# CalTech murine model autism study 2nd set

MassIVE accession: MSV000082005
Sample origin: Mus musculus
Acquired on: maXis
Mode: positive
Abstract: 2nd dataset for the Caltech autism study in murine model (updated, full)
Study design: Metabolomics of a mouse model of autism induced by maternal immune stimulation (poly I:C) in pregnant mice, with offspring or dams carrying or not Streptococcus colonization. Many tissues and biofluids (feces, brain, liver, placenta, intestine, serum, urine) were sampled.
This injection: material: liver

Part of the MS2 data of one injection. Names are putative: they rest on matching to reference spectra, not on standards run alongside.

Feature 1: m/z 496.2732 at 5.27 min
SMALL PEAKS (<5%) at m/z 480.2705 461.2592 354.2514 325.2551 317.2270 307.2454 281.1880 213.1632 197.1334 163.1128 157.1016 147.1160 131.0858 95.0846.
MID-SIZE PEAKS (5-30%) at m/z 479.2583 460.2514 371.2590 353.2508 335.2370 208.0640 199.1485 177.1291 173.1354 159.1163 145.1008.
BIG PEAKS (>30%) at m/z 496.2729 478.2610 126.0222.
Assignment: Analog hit: taurohyocholic acid | CC(CCC(=O)NCCS(=O)(=O)O)C1CCC2C3C(O)C(O)C4CC(O)CCC4(C)C3CCC12C | [M+H-H2O]+ | delta -2.0157 | -H2. Ion formula C26H42NO6S+. The scaffold is a hypothesis.

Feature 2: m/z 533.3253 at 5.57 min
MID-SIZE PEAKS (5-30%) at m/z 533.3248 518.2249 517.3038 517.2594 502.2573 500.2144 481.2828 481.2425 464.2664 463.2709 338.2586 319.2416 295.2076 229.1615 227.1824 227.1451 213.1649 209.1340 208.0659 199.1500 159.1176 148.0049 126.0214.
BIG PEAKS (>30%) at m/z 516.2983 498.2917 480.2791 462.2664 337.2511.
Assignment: [M+NH4]+ of C26H45NO7S. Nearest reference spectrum Taurocholic acid, CC(CCC(=O)NCCS(=O)(=O)O)C1CCC2C3C(O)CC4CC(O)CCC4(C)C3CC(O)C12C; the fit is partial, so an isomer is as likely. Compound class: Lipids and lipid-like molecules / Steroids and steroid derivatives.

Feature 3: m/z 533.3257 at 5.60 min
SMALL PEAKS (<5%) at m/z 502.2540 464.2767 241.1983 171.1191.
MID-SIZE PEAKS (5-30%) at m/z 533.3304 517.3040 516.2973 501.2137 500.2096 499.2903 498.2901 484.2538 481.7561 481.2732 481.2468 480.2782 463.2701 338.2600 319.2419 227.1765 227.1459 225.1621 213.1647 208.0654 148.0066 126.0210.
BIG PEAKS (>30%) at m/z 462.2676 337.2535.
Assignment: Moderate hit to Taurocholic acid, CC(CCC(=O)NCCS(=O)(=O)O)C1CCC2C3C(O)CC4CC(O)CCC4(C)C3CC(O)C12C; C26H45NO7S as [M+NH4]+. The formula is firmer than the structure. (Steroids and steroid derivatives)

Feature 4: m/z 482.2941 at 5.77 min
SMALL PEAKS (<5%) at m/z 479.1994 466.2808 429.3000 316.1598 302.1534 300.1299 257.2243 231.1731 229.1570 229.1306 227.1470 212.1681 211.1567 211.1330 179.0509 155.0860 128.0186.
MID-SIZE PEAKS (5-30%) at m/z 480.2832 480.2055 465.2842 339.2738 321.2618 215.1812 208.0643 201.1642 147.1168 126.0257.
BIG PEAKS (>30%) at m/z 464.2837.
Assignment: Ion formula probably C26H44NO5S+. Another ion of the same compound would help confirm this. Estimated probability 0.73.

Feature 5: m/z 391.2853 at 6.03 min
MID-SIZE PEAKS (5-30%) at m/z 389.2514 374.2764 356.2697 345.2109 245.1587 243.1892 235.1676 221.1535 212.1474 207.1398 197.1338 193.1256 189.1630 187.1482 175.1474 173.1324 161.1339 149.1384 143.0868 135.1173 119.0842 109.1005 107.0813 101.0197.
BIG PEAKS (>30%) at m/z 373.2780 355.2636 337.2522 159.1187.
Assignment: Fragments: 355.2636 C24H35O2+, 337.2522 C24H33O+, 187.1482 C14H19+, 173.1324 C13H17+. Composition C24H39O4+; not identified further. Likely class: Steroids and steroid derivatives. Estimated probability 0.99.

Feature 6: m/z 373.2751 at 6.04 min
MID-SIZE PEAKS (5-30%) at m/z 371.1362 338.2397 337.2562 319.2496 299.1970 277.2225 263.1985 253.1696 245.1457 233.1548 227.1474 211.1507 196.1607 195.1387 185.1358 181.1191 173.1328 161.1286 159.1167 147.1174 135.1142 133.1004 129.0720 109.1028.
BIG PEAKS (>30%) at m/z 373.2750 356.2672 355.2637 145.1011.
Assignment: Composition C24H37O3+; not identified further. Likely class: Steroids and steroid derivatives. Estimated probability 0.99.

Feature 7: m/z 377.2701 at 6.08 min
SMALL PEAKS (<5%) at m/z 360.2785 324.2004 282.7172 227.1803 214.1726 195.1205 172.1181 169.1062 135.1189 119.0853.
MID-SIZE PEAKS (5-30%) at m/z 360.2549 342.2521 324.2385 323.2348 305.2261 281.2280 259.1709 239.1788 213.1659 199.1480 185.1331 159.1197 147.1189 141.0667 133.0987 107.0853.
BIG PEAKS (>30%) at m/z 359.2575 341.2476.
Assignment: Composition C23H37O4+; not identified further. Likely class: Steroids and steroid derivatives. Estimated probability 0.99.

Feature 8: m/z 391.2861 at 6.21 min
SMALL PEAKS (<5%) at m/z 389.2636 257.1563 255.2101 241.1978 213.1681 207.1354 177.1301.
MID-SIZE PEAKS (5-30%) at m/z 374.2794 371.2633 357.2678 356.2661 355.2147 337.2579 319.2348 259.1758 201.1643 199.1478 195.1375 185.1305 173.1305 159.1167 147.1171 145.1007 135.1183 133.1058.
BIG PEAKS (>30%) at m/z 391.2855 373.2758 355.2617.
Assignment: Level 3: C24H40O5 | [M+H-H2O]+ | cholic acid or isomer | C1C2C(C(O)CC3CC(O)CCC32C)C2CCC(C(C)CCC(=O)O)C2(C)C1O. (Lipids and lipid-like molecules > Steroids and steroid derivatives)
